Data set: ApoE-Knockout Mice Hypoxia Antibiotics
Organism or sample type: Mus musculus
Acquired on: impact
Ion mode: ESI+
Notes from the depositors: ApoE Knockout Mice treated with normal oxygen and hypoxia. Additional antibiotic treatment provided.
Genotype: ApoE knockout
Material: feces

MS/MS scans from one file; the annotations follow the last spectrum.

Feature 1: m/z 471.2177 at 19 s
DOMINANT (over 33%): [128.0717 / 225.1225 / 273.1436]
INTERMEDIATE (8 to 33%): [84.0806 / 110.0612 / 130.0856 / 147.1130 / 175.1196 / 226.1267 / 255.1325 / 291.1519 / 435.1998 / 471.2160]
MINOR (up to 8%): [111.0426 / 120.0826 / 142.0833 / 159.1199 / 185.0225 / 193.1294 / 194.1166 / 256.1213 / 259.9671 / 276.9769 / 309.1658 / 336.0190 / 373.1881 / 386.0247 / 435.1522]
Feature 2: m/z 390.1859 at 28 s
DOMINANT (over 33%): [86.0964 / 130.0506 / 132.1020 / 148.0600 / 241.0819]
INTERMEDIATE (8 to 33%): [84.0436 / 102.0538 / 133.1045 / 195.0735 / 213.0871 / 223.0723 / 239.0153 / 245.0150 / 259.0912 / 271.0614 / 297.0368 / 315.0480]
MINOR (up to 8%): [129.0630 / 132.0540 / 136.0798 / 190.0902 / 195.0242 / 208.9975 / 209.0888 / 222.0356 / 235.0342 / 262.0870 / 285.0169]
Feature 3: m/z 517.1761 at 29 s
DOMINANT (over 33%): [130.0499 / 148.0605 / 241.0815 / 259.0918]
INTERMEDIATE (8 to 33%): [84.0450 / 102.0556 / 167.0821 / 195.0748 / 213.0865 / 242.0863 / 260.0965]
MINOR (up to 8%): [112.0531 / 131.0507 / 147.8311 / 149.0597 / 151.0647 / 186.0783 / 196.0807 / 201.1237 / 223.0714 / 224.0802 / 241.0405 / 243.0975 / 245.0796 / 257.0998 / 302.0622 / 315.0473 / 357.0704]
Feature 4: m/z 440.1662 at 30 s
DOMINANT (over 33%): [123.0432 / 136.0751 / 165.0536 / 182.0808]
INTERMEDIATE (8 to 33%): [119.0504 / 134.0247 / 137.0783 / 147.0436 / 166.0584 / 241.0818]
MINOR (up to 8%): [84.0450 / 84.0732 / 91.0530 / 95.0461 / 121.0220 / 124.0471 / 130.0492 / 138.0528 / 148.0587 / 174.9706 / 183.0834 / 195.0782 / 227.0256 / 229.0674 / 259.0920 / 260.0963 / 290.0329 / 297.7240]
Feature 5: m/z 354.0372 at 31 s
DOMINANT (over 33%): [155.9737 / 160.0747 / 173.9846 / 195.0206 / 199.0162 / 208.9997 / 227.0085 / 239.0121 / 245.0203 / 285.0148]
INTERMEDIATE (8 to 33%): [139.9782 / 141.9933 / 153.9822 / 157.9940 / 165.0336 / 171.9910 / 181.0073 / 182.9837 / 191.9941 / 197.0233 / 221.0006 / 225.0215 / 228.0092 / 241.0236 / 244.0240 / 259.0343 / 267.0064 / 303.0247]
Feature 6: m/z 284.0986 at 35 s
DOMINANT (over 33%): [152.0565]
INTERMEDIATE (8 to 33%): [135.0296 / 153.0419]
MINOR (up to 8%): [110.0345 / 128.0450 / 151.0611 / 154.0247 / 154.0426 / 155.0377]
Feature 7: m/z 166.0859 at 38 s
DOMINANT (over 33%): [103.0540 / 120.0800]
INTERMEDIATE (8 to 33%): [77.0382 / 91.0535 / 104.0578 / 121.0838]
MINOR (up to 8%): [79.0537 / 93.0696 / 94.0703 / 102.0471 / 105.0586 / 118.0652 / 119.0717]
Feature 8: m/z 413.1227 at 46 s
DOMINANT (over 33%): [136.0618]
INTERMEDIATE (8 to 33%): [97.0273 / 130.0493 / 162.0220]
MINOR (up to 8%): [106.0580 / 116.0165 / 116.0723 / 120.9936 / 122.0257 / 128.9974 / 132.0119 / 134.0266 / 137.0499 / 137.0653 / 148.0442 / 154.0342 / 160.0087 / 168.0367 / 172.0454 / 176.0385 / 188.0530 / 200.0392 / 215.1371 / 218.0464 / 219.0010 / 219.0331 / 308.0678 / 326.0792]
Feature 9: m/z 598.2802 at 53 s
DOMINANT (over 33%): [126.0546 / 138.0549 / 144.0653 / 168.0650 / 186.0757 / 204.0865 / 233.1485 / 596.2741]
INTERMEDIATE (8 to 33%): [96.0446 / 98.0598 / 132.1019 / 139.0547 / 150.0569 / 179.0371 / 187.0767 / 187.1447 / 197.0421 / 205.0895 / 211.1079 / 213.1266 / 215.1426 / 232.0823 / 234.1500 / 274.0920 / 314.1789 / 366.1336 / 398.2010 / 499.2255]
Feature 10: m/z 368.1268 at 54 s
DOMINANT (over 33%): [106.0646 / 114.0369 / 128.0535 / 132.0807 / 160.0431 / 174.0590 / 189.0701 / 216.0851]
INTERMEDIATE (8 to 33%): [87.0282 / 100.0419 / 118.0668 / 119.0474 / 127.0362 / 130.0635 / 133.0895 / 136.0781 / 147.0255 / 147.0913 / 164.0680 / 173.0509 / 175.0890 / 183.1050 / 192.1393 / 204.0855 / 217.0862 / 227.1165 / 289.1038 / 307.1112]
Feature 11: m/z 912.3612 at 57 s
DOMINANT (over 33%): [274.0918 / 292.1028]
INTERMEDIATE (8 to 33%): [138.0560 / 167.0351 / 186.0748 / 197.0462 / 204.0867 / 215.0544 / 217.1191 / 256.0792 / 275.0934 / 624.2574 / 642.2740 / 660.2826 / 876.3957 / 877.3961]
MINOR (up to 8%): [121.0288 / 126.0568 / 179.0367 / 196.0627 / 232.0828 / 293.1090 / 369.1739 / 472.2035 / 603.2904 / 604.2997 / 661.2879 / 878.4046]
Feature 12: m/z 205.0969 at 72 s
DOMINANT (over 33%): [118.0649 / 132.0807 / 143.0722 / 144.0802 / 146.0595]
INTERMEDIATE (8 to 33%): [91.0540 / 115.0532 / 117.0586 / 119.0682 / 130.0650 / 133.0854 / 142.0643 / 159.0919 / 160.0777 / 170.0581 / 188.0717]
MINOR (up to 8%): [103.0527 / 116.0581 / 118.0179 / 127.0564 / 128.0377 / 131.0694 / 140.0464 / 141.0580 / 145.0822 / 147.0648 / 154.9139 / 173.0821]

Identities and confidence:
1 (471.2177): Ion formula C18H35N2O12+; adduct and structure open.
Annotated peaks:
84.0806 C5H10N+
130.0856 C6H12NO2+
147.1130 C6H15N2O2+
194.1166 C11H16NO2+
225.1225 C11H17N2O3+
255.1325 C12H19N2O4+
273.1436 C12H21N2O5+
309.1658 C12H25N2O7+
471.2160 C18H35N2O12+ precursor
2 (390.1859): Likely formula C16H27N3O8 ([M+H]+, ion C16H28N3O8+). Confidence 0.95.
Ranked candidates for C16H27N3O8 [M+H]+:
0.13 Glu-Glu-Ile, CCC(C)C(NC(=O)C(CCC(=O)O)NC(=O)C(N)CCC(=O)O)C(=O)O
0.09 Glu-Glu-Leu, CC(C)CC(NC(=O)C(CCC(=O)O)NC(=O)C(N)CCC(=O)O)C(=O)O
0.78 other
Annotated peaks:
84.0436 C4H6NO+
86.0964 C5H12N+
102.0538 C4H8NO2+
132.1020 C6H14NO2+
148.0600 C5H10NO4+
195.0242 C4H7N2O7+
213.0871 C9H13N2O4+
222.0356 C5H8N3O7+
241.0819 C10H13N2O5+
245.0150 C8H7NO8+•
259.0912 C10H15N2O6+
3 (517.1761): Ion formula C20H29N4O12+; adduct and structure open.
Annotated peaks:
84.0450 C4H6NO+
102.0556 C4H8NO2+
130.0499 C5H8NO3+
148.0605 C5H10NO4+
149.0597 C9H9O2+
201.1237 C9H17N2O3+
213.0865 C9H13N2O4+
241.0815 C10H13N2O5+
243.0975 C10H15N2O5+
245.0796 C14H13O4+
259.0918 C10H15N2O6+
4 (440.1662): Likely formula C19H25N3O9 ([M+H]+, ion C19H26N3O9+). Confidence 0.97.
Ranked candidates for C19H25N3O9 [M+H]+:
0.43 Glu-Glu-Tyr, NC(CCC(=O)O)C(=O)NC(CCC(=O)O)C(=O)NC(Cc1ccc(O)cc1)C(=O)O
0.57 other
Annotated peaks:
84.0450 C4H6NO+
91.0530 C7H7+
123.0432 C7H7O2+
130.0492 C5H8NO3+
136.0751 C8H10NO+
147.0436 C9H7O2+
165.0536 C9H9O3+
182.0808 C9H12NO3+
241.0818 C10H13N2O5+
259.0920 C10H15N2O6+
5 (354.0372): Unknown.
6 (284.0986): Likely formula C10H13N5O5 ([M+H]+, ion C10H14N5O5+). Class: Purine nucleosides. Confidence 0.99.
Ranked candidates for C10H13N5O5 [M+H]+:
0.43 Guanosine, Nc1nc2c(ncn2C2OC(CO)C(O)C2O)c(=O)[nH]1
0.57 other
Annotated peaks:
110.0345 C4H4N3O+
128.0450 C4H6N3O2+
135.0296 C5H3N4O+
152.0565 C5H6N5O+
153.0419 C7H7NO3+•
7 (166.0859): Level 3: C9H11NO2 | [M+H]+ | Phenylalanine or isomer | NC(Cc1ccccc1)C(=O)O.
Annotated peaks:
79.0537 C6H7+ (loss of C3H5NO2)
91.0535 C7H7+ (loss of C2H5NO2)
93.0696 C7H9+ (loss of C2H3NO2)
103.0540 C8H7+ (loss of CH5NO2)
120.0800 C8H10N+ (loss of CH2O2)
8 (413.1227): Likely formula C15H20N6O6S ([M+H]+, ion C15H21N6O6S+). Class: 5'-deoxyribonucleosides. Confidence 0.94.
Ranked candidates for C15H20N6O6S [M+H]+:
0.22 CC(=O)NC(CSCC1OC(n2cnc3c(N)ncnc32)C(O)C1O)C(=O)O (in silico)
0.78 other
Annotated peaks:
97.0273 C5H5O2+
130.0493 C5H8NO3+
134.0266 C4H8NO2S+
136.0618 C5H6N5+
154.0342 C3H8NO6+
162.0220 C5H8NO3S+
219.0331 C9H7N4OS+
326.0792 C13H16N3O5S+ (loss of C2H5N3O)
9 (598.2802): Likely formula C24H43N3O14 ([M+H]+, ion C24H44N3O14+). Class: Organooxygen compounds.
Ranked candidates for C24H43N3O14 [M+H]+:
0.08 CCC(C)C(NC(=O)C(N)C(C)OC1OC(CO)C(O)C(OC2OC(CO)C(O)C(O)C2O)C1NC(C)=O)C(=O)O (in silico)
0.04 CC(=O)NC1C(OC(C)C(N)C(=O)NC(CC(C)C)C(=O)O)OC(CO)C(O)C1OC1OC(CO)C(O)C(O)C1O (in silico)
0.88 other
Annotated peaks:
96.0446 C5H6NO+
98.0598 C5H8NO+
126.0546 C6H8NO2+
132.1019 C6H14NO2+
138.0549 C7H8NO2+
139.0547 C11H7+
144.0653 C6H10NO3+
168.0650 C8H10NO3+
186.0757 C8H12NO4+
197.0421 C7H7N3O4+•
204.0865 C8H14NO5+
211.1079 C10H15N2O3+
213.1266 C15H17O+
215.1426 C15H19O+
233.1485 C10H21N2O4+
274.0920 C11H16NO7+
314.1789 C12H28NO8+
366.1336 C9H24N3O12+
398.2010 C16H32NO10+
499.2255 C23H35N2O10+ (loss of CH9NO4)
10 (368.1268): Likely formula C16H21N3O5S ([M+H]+, ion C16H22N3O5S+). Confidence 0.93.
Ranked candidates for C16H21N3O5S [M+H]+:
0.48 CC1(C)SC(C(NC(=O)C(N)c2ccccc2)C(=O)O)NC1C(=O)O
0.52 other
Annotated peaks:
106.0646 C7H8N+
114.0369 C5H8NS+
119.0474 C6H5N3+•
132.0807 C9H10N+
136.0781 C5H14NOS+
147.0255 C9H7S+
147.0913 C9H11N2+
160.0431 C6H10NO2S+
175.0890 C7H15N2OS+
189.0701 C15H9+
204.0855 C8H14NO5+
216.0851 C9H14NO5+
227.1165 C14H15N2O+
289.1038 C14H15N3O4+•
307.1112 C15H19N2O3S+ (loss of CH3NO2)
11 (912.3612): Unknown.
12 (205.0969): Formula C11H12N2O2, ion [M+H]+. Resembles Tryptophan (c12ccccc1c(CC(N)C(=O)O)c[nH]2) but not peak for peak; possibly an isomer.
Annotated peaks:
91.0540 C7H7+
115.0532 C9H7+ (loss of C2H6N2O2)
118.0649 C8H8N+ (loss of C3H5NO2)
130.0650 C9H8N+ (loss of C2H5NO2)
132.0807 C9H10N+ (loss of C2H3NO2)
142.0643 C10H8N+ (loss of CH5NO2)
143.0722 C10H9N+•
144.0802 C10H10N+ (loss of CH3NO2)
146.0595 C9H8NO+ (loss of C2H5NO)
159.0919 C10H11N2+ (loss of CH2O2)
